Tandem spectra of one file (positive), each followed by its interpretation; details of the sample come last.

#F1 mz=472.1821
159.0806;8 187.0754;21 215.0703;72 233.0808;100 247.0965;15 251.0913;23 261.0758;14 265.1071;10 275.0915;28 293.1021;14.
C21H30NO11+; most likely C21H26O11 as [M+NH4]+. No structure assigned. Elutes at 5.1 min.
Fragment ions: m/z 159.0806 C11H11O+ | m/z 187.0754 C12H11O2+ | m/z 215.0703 C13H11O3+ | m/z 233.0808 C13H13O4+ | m/z 247.0965 C14H15O4+ | m/z 251.0913 C13H15O5+ | m/z 261.0758 C14H13O5+ | m/z 265.1071 C14H17O5+ | m/z 275.0915 C15H15O5+ loss of C6H15NO6 | m/z 293.1021 C15H17O6+ loss of C6H13NO5

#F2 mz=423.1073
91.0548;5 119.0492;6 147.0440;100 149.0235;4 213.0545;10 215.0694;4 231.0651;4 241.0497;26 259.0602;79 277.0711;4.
Composition C23H19O8+; not identified further. Elutes at 5.4 min.
Fragment ions: m/z 91.0548 C7H7+ | m/z 119.0492 C8H7O+ | m/z 147.0440 C9H7O2+ | m/z 149.0235 C8H5O3+ | m/z 213.0545 C13H9O3+ | m/z 231.0651 C13H11O4+ loss of C10H8O4 | m/z 241.0497 C14H9O4+ loss of C9H10O4 | m/z 259.0602 C14H11O5+ loss of C9H8O3 | m/z 277.0711 C14H13O6+ loss of C9H6O2

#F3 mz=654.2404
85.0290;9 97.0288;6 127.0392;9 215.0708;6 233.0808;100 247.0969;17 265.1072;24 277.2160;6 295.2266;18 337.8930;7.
Composition C30H40NO15+; not identified further. Elutes at 5.5 min.
Fragment ions: m/z 85.0290 C4H5O2+ | m/z 97.0288 C5H5O2+ | m/z 127.0392 C6H7O3+ | m/z 215.0708 C13H11O3+ | m/z 233.0808 C13H13O4+ | m/z 247.0969 C14H15O4+ | m/z 265.1072 C14H17O5+ | m/z 277.2160 C18H29O2+ | m/z 295.2266 C18H31O3+

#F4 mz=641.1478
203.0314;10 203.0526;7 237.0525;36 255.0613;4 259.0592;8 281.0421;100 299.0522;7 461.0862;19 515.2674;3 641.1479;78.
C29H30NaO15+; most likely C29H30O15 as [M+Na]+. No structure assigned. Another ion of the same compound would help confirm this. Elutes at 5.0 min.
Fragment ions: m/z 203.0314 C9H8NaO4+ | m/z 203.0526 C6H12NaO6+ | m/z 237.0525 C13H10NaO3+ | m/z 281.0421 C14H10NaO5+ | m/z 299.0522 C14H12NaO6+ | m/z 641.1479 C29H30NaO15+ (precursor)

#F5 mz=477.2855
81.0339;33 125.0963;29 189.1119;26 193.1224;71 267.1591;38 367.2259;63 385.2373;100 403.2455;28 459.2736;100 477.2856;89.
Composition C27H41O7+; not identified further. Elutes at 5.5 min.
Fragment ions: m/z 81.0339 C5H5O+ | m/z 125.0963 C8H13O+ | m/z 189.1119 C9H17O4+ | m/z 193.1224 C12H17O2+ | m/z 267.1591 C15H23O4+ | m/z 385.2373 C24H33O4+ loss of C3H8O3 | m/z 459.2736 C27H39O6+ loss of H2O | m/z 477.2856 C27H41O7+ (precursor)

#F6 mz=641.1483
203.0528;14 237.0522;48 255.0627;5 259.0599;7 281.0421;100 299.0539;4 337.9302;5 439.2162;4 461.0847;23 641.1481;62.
Level 4: C23H28F3N4O12P | [M+H]+. Elutes at 5.0 min.
Fragment ions: m/z 203.0528 C6H10F3O4+ | m/z 641.1481 C23H29F3N4O12P+ (precursor)

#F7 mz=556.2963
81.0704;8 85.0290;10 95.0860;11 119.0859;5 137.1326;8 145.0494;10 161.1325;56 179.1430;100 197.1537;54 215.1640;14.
C24H46NO13+; most likely C24H42O13 as [M+NH4]+. No structure assigned. Class: Fatty Acyls. Elutes at 4.8 min.
Fragment ions: m/z 81.0704 C6H9+ | m/z 85.0290 C4H5O2+ | m/z 95.0860 C7H11+ | m/z 119.0859 C9H11+ | m/z 137.1326 C10H17+ | m/z 145.0494 C6H9O4+ | m/z 161.1325 C12H17+ | m/z 179.1430 C12H19O+ | m/z 197.1537 C12H21O2+ | m/z 215.1640 C12H23O3+

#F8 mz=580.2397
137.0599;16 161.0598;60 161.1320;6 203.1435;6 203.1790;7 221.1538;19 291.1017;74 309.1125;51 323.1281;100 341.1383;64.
C28H38NO12+; most likely C28H34O12 as [M+NH4]+. No structure assigned. Elutes at 5.1 min.
Fragment ions: m/z 137.0599 C8H9O2+ | m/z 161.0598 C10H9O2+ | m/z 161.1320 C12H17+ | m/z 203.1435 C14H19O+ | m/z 203.1790 C15H23+ | m/z 221.1538 C14H21O2+ | m/z 291.1017 C19H15O3+ | m/z 309.1125 C19H17O4+ | m/z 323.1281 C20H19O4+ | m/z 341.1383 C20H21O5+
Possible structures for C28H34O12 [M+NH4]+ (probability): COc1cc(C2Oc3c(OC)cc(C=CCO)cc3C2COC(C)=O)ccc1OC1OC(CO)C(O)C(O)C1O (in silico), p=13% | not listed, p=87%

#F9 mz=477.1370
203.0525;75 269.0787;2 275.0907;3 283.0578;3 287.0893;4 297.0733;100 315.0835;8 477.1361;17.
C21H26NaO11+; most likely C21H26O11 as [M+Na]+. No structure assigned. Elutes at 5.1 min.
Fragment ions: m/z 203.0525 C6H12NaO6+ | m/z 287.0893 C14H16NaO5+ loss of C7H10O6 | m/z 297.0733 C15H14NaO5+ loss of C6H12O6 | m/z 315.0835 C15H16NaO6+ loss of C6H10O5 | m/z 477.1361 C21H26NaO11+ (precursor)

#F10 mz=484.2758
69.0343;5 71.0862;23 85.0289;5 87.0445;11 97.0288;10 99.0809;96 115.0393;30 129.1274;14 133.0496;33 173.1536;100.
C21H42NO11+; most likely C21H38O11 as [M+NH4]+. No structure assigned. Class: Fatty Acyls. Elutes at 5.1 min.
Fragment ions: m/z 69.0343 C4H5O+ | m/z 71.0862 C5H11+ | m/z 85.0289 C4H5O2+ | m/z 87.0445 C4H7O2+ | m/z 97.0288 C5H5O2+ | m/z 99.0809 C6H11O+ | m/z 115.0393 C5H7O3+ | m/z 129.1274 C8H17O+ | m/z 133.0496 C5H9O4+ | m/z 173.1536 C10H21O2+

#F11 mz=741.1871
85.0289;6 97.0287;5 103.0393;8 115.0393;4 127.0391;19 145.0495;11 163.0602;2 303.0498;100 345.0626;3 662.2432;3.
Composition C32H37O20+; not identified further. Class: Flavonoids. Elutes at 4.4 min.
Fragment ions: m/z 85.0289 C4H5O2+ | m/z 97.0287 C5H5O2+ | m/z 103.0393 C4H7O3+ | m/z 127.0391 C6H7O3+ | m/z 145.0495 C6H9O4+ | m/z 303.0498 C15H11O7+

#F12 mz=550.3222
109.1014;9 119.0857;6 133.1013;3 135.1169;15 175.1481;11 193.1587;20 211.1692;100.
C26H48NO11+; most likely C26H44O11 as [M+NH4]+. No structure assigned. Class: Fatty Acyls. Elutes at 4.7 min.
Fragment ions: m/z 109.1014 C8H13+ | m/z 119.0857 C9H11+ | m/z 135.1169 C10H15+ | m/z 175.1481 C13H19+ | m/z 193.1587 C13H21O+ | m/z 211.1692 C13H23O2+

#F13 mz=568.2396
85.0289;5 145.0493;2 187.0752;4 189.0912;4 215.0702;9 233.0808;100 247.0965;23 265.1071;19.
C27H38NO12+; most likely C27H34O12 as [M+NH4]+. No structure assigned. Class: Lignan glycosides. Elutes at 5.1 min.
Fragment ions: m/z 85.0289 C4H5O2+ | m/z 187.0752 C12H11O2+ | m/z 215.0702 C13H11O3+ | m/z 233.0808 C13H13O4+ | m/z 247.0965 C14H15O4+ | m/z 265.1071 C14H17O5+

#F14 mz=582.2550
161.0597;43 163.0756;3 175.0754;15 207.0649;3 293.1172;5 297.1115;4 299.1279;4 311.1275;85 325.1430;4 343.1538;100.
C28H40NO12+; most likely C28H36O12 as [M+NH4]+. No structure assigned. Elutes at 5.1 min.
Fragment ions: m/z 161.0597 C10H9O2+ | m/z 175.0754 C11H11O2+ | m/z 293.1172 C19H17O3+ | m/z 311.1275 C19H19O4+ | m/z 325.1430 C20H21O4+ | m/z 343.1538 C20H23O5+

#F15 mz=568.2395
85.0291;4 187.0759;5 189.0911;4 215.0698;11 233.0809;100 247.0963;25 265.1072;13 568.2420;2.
C27H38NO12+; most likely C27H34O12 as [M+NH4]+. No structure assigned. Class: Lignan glycosides. Elutes at 5.3 min.
Fragment ions: m/z 187.0759 C12H11O2+ | m/z 189.0911 C12H13O2+ | m/z 215.0698 C13H11O3+ | m/z 233.0809 C13H13O4+ | m/z 247.0963 C14H15O4+ | m/z 265.1072 C14H17O5+ | m/z 568.2420 C27H38NO12+ (precursor)

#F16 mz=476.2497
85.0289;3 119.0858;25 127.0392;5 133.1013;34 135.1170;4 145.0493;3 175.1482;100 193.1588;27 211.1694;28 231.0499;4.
C22H38NO10+; most likely C22H34O10 as [M+NH4]+. No structure assigned. Elutes at 5.3 min.
Fragment ions: m/z 119.0858 C9H11+ | m/z 127.0392 C6H7O3+ | m/z 133.1013 C10H13+ | m/z 135.1170 C10H15+ | m/z 175.1482 C13H19+ | m/z 193.1588 C13H21O+ | m/z 211.1694 C13H23O2+
Possible structures for C22H34O10 [M+NH4]+ (probability): CC1=CC(=O)CC(C)(C)C1CCC(C)OC1OC(COC(=O)CC(=O)O)C(O)C(O)C1O, p=38% | CC(=O)CCC1=C(C)CC(OC2OC(COC(=O)CC(=O)O)C(O)C(O)C2O)CC1(C)C (in silico), p=4% | not listed, p=58%

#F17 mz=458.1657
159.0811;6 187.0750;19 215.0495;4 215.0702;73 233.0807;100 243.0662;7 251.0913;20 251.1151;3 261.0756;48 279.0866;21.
Composition C20H28NO11+; not identified further. Elutes at 4.5 min.
Fragment ions: m/z 159.0811 C11H11O+ | m/z 187.0750 C12H11O2+ | m/z 215.0702 C13H11O3+ | m/z 233.0807 C13H13O4+ | m/z 243.0662 C14H11O4+ | m/z 251.0913 C13H15O5+ | m/z 261.0756 C14H13O5+ loss of C6H15NO6 | m/z 279.0866 C14H15O6+ loss of C6H13NO5

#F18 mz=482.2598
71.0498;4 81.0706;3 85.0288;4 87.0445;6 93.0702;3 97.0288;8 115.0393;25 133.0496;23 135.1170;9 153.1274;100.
C21H40NO11+; most likely C21H36O11 as [M+NH4]+. No structure assigned. Elutes at 4.5 min.
Fragment ions: m/z 87.0445 C4H7O2+ | m/z 97.0288 C5H5O2+ | m/z 115.0393 C5H7O3+ | m/z 133.0496 C5H9O4+ | m/z 135.1170 C10H15+ | m/z 153.1274 C10H17O+
Possible structures for C21H36O11 [M+NH4]+ (probability): C=CC1(C)CCC(C(C)(C)OC2OC(COC3OCC(O)(CO)C3O)C(O)C(O)C2O)O1, p=13% | CC1(C)C2CCC(O)(COC3OC(COC4OCC(O)(CO)C4O)C(O)C(O)C3O)C1C2, p=4% | CC1(C)OC2(C)CCC1CC2OC1OC(COC2OCC(O)(CO)C2O)C(O)C(O)C1O, p=4% | Linalool oxide D 3-[apiosyl-(1->6)-glucoside], C=CC1(C)CCC(OC2OC(COC3OCC(O)(CO)C3O)C(O)C(O)C2O)C(C)(C)O1, p=4% | not listed, p=75%

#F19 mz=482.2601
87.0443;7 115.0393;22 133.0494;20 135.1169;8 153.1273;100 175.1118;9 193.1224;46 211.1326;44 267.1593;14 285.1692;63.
C21H40NO11+; most likely C21H36O11 as [M+NH4]+. No structure assigned. Elutes at 4.6 min.
Fragment ions: m/z 87.0443 C4H7O2+ | m/z 115.0393 C5H7O3+ | m/z 133.0494 C5H9O4+ | m/z 135.1169 C10H15+ | m/z 153.1273 C10H17O+ | m/z 175.1118 C12H15O+ | m/z 193.1224 C12H17O2+ | m/z 211.1326 C12H19O3+ | m/z 285.1692 C15H25O5+ loss of C6H15NO6

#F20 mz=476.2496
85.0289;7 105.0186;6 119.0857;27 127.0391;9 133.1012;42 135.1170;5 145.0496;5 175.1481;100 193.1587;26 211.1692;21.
C22H38NO10+; most likely C22H34O10 as [M+NH4]+. No structure assigned. Elutes at 5.2 min.
Fragment ions: m/z 85.0289 C4H5O2+ | m/z 105.0186 C3H5O4+ | m/z 119.0857 C9H11+ | m/z 127.0391 C6H7O3+ | m/z 133.1012 C10H13+ | m/z 135.1170 C10H15+ | m/z 145.0496 C6H9O4+ | m/z 175.1481 C13H19+ | m/z 193.1587 C13H21O+ | m/z 211.1692 C13H23O2+
Possible structures for C22H34O10 [M+NH4]+ (probability): CC1=CC(=O)CC(C)(C)C1CCC(C)OC1OC(COC(=O)CC(=O)O)C(O)C(O)C1O, p=38% | CC(=O)CCC1=C(C)CC(OC2OC(COC(=O)CC(=O)O)C(O)C(O)C2O)CC1(C)C (in silico), p=4% | not listed, p=58%

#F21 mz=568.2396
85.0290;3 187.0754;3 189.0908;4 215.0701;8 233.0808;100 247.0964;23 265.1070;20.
C27H38NO12+; most likely C27H34O12 as [M+NH4]+. No structure assigned. Class: Lignan glycosides. Elutes at 5.2 min.
Fragment ions: m/z 215.0701 C13H11O3+ | m/z 233.0808 C13H13O4+ | m/z 247.0964 C14H15O4+ | m/z 265.1070 C14H17O5+

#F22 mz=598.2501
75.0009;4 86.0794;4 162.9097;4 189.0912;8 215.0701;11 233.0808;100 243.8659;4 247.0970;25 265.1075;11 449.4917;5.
C28H40NO13+; most likely C28H36O13 as [M+NH4]+. No structure assigned. Class: Lignan glycosides. Elutes at 5.3 min.
Fragment ions: m/z 189.0912 C12H13O2+ | m/z 215.0701 C13H11O3+ | m/z 233.0808 C13H13O4+ | m/z 247.0970 C14H15O4+ | m/z 265.1075 C14H17O5+

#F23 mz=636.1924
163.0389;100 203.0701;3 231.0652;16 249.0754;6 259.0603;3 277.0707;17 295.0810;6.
Composition C29H34NO15+; not identified further. Elutes at 5.0 min.
Fragment ions: m/z 163.0389 C9H7O3+ | m/z 231.0652 C13H11O4+ | m/z 249.0754 C13H13O5+ | m/z 277.0707 C14H13O6+ | m/z 295.0810 C14H15O7+

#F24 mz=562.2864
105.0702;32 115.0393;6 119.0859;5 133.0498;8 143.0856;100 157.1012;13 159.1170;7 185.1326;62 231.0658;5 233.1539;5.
C26H44NO12+; most likely C26H40O12 as [M+NH4]+. No structure assigned. Elutes at 4.9 min.
Fragment ions: m/z 105.0702 C8H9+ | m/z 115.0393 C5H7O3+ | m/z 119.0859 C9H11+ | m/z 133.0498 C5H9O4+ | m/z 143.0856 C11H11+ | m/z 157.1012 C12H13+ | m/z 159.1170 C12H15+ | m/z 185.1326 C14H17+ | m/z 231.0658 C13H11O4+ | m/z 233.1539 C15H21O2+
Possible structures for C26H40O12 [M+NH4]+ (probability): CC1=CCCC(COC2OC(COC3OCC(O)(CO)C3O)C(O)C(O)C2O)=CC2OC(=O)C(C)C2CC1, p=13% | not listed, p=87%

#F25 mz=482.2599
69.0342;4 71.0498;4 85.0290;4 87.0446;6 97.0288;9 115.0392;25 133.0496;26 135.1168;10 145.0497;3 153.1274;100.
C21H40NO11+; most likely C21H36O11 as [M+NH4]+. No structure assigned. Elutes at 4.6 min.
Fragment ions: m/z 85.0290 C4H5O2+ | m/z 87.0446 C4H7O2+ | m/z 97.0288 C5H5O2+ | m/z 115.0392 C5H7O3+ | m/z 133.0496 C5H9O4+ | m/z 135.1168 C10H15+ | m/z 153.1274 C10H17O+
Possible structures for C21H36O11 [M+NH4]+ (probability): C=CC1(C)CCC(C(C)(C)OC2OC(COC3OCC(O)(CO)C3O)C(O)C(O)C2O)O1, p=13% | CC1(C)C2CCC(O)(COC3OC(COC4OCC(O)(CO)C4O)C(O)C(O)C3O)C1C2, p=4% | CC1(C)OC2(C)CCC1CC2OC1OC(COC2OCC(O)(CO)C2O)C(O)C(O)C1O, p=4% | Linalool oxide D 3-[apiosyl-(1->6)-glucoside], C=CC1(C)CCC(OC2OC(COC3OCC(O)(CO)C3O)C(O)C(O)C2O)C(C)(C)O1, p=4% | not listed, p=75%

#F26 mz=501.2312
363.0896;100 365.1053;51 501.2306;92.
C22H38NaO11+; most likely C22H38O11 as [M+Na]+. No structure assigned. Elutes at 5.1 min.
Fragment ions: m/z 363.0896 C12H20NaO11+ loss of C10H18 | m/z 365.1053 C12H22NaO11+ loss of C10H16 | m/z 501.2306 C22H38NaO11+ (precursor)
Possible structures for C22H38O11 [M+Na]+ (probability): C=CC(C)(CCC=C(C)C)OC1OC(COC2OC(CO)C(O)C(O)C2O)C(O)C(O)C1O (in silico), p=15% | C=CC(C)(CCC=C(C)C)OC1OC(CO)C(OC2OC(CO)C(O)C(O)C2O)C(O)C1O, p=7% | Jasminoside N, CC(C)=CCCC(C)=CCOC1OC(COC2OC(CO)C(O)C(O)C2O)C(O)C(O)C1O, p=5% | not listed, p=73%

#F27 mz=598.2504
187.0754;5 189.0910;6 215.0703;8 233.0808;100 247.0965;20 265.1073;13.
C28H40NO13+; most likely C28H36O13 as [M+NH4]+. No structure assigned. Class: Lignan glycosides. Elutes at 5.3 min.
Fragment ions: m/z 187.0754 C12H11O2+ | m/z 189.0910 C12H13O2+ | m/z 215.0703 C13H11O3+ | m/z 233.0808 C13H13O4+ | m/z 247.0965 C14H15O4+ | m/z 265.1073 C14H17O5+

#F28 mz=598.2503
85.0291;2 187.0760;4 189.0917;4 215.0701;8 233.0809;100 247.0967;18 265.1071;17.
C28H40NO13+; most likely C28H36O13 as [M+NH4]+. No structure assigned. Class: Lignan glycosides. Elutes at 5.1 min.
Fragment ions: m/z 189.0917 C12H13O2+ | m/z 215.0701 C13H11O3+ | m/z 233.0809 C13H13O4+ | m/z 247.0967 C14H15O4+ | m/z 265.1071 C14H17O5+

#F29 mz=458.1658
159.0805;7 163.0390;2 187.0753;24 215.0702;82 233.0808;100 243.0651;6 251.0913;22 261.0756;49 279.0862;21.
Composition C20H28NO11+; not identified further. Elutes at 4.4 min.
Fragment ions: m/z 159.0805 C11H11O+ | m/z 187.0753 C12H11O2+ | m/z 215.0702 C13H11O3+ | m/z 233.0808 C13H13O4+ | m/z 243.0651 C14H11O4+ | m/z 251.0913 C13H15O5+ | m/z 261.0756 C14H13O5+ loss of C6H15NO6 | m/z 279.0862 C14H15O6+ loss of C6H13NO5

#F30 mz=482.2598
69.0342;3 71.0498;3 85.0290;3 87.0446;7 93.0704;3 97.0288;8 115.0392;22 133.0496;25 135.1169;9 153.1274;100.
C21H40NO11+; most likely C21H36O11 as [M+NH4]+. No structure assigned. Elutes at 4.6 min.
Fragment ions: m/z 87.0446 C4H7O2+ | m/z 97.0288 C5H5O2+ | m/z 115.0392 C5H7O3+ | m/z 133.0496 C5H9O4+ | m/z 135.1169 C10H15+ | m/z 153.1274 C10H17O+
Possible structures for C21H36O11 [M+NH4]+ (probability): C=CC1(C)CCC(C(C)(C)OC2OC(COC3OCC(O)(CO)C3O)C(O)C(O)C2O)O1, p=13% | CC1(C)C2CCC(O)(COC3OC(COC4OCC(O)(CO)C4O)C(O)C(O)C3O)C1C2, p=4% | CC1(C)OC2(C)CCC1CC2OC1OC(COC2OCC(O)(CO)C2O)C(O)C(O)C1O, p=4% | Linalool oxide D 3-[apiosyl-(1->6)-glucoside], C=CC1(C)CCC(OC2OC(COC3OCC(O)(CO)C3O)C(O)C(O)C2O)C(C)(C)O1, p=4% | not listed, p=75%

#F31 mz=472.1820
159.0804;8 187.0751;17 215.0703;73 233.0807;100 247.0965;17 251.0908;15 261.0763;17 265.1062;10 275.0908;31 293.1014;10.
C21H30NO11+; most likely C21H26O11 as [M+NH4]+. No structure assigned. Elutes at 5.1 min.
Fragment ions: m/z 159.0804 C11H11O+ | m/z 187.0751 C12H11O2+ | m/z 215.0703 C13H11O3+ | m/z 233.0807 C13H13O4+ | m/z 247.0965 C14H15O4+ | m/z 251.0908 C13H15O5+ | m/z 261.0763 C14H13O5+ | m/z 275.0908 C15H15O5+ loss of C6H15NO6 | m/z 293.1014 C15H17O6+ loss of C6H13NO5

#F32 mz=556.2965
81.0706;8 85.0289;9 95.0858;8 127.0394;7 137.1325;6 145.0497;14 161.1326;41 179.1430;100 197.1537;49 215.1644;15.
C24H46NO13+; most likely C24H42O13 as [M+NH4]+. No structure assigned. Class: Fatty Acyls. Elutes at 4.8 min.
Fragment ions: m/z 81.0706 C6H9+ | m/z 85.0289 C4H5O2+ | m/z 95.0858 C7H11+ | m/z 127.0394 C6H7O3+ | m/z 137.1325 C10H17+ | m/z 145.0497 C6H9O4+ | m/z 161.1326 C12H17+ | m/z 179.1430 C12H19O+ | m/z 197.1537 C12H21O2+ | m/z 215.1644 C12H23O3+

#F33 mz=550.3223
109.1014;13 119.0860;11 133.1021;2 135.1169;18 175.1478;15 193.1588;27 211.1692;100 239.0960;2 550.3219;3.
C26H48NO11+; most likely C26H44O11 as [M+NH4]+. No structure assigned. Class: Fatty Acyls. Elutes at 4.6 min.
Fragment ions: m/z 109.1014 C8H13+ | m/z 119.0860 C9H11+ | m/z 135.1169 C10H15+ | m/z 175.1478 C13H19+ | m/z 193.1588 C13H21O+ | m/z 211.1692 C13H23O2+ | m/z 550.3219 C26H48NO11+ (precursor)

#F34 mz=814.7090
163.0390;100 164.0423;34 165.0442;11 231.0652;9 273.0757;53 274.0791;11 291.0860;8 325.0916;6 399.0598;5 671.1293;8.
No confident match or formula. Elutes at 4.8 min.

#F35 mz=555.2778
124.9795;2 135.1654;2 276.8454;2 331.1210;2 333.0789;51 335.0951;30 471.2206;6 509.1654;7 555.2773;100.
C26H44NaO11+; most likely C26H44O11 as [M+Na]+. No structure assigned. Class: Prenol lipids. Elutes at 5.4 min.
Fragment ions: m/z 333.0789 C11H18NaO10+ | m/z 335.0951 C11H20NaO10+ | m/z 471.2206 C21H36NaO10+ loss of C5H8O | m/z 555.2773 C26H44NaO11+ (precursor)

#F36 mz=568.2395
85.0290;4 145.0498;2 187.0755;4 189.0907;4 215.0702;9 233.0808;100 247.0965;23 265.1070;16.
C27H38NO12+; most likely C27H34O12 as [M+NH4]+. No structure assigned. Class: Lignan glycosides. Elutes at 5.1 min.
Fragment ions: m/z 85.0290 C4H5O2+ | m/z 189.0907 C12H13O2+ | m/z 215.0702 C13H11O3+ | m/z 233.0808 C13H13O4+ | m/z 247.0965 C14H15O4+ | m/z 265.1070 C14H17O5+

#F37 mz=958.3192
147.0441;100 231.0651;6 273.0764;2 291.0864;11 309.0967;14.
Unknown. Elutes at 4.6 min.

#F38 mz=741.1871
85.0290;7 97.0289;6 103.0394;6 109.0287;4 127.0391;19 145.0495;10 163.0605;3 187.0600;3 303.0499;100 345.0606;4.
Composition C32H37O20+; not identified further. Class: Flavonoids. Elutes at 4.4 min.
Fragment ions: m/z 85.0290 C4H5O2+ | m/z 97.0289 C5H5O2+ | m/z 103.0394 C4H7O3+ | m/z 127.0391 C6H7O3+ | m/z 145.0495 C6H9O4+ | m/z 303.0499 C15H11O7+ | m/z 345.0606 C17H13O8+

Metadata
Species: Plumeria rubra
Mass spectrometer: Orbitrap Fusion
Material: leaf
Setting: botanical garden, adult live plants
Data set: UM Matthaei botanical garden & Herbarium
Tags: Plant peptides
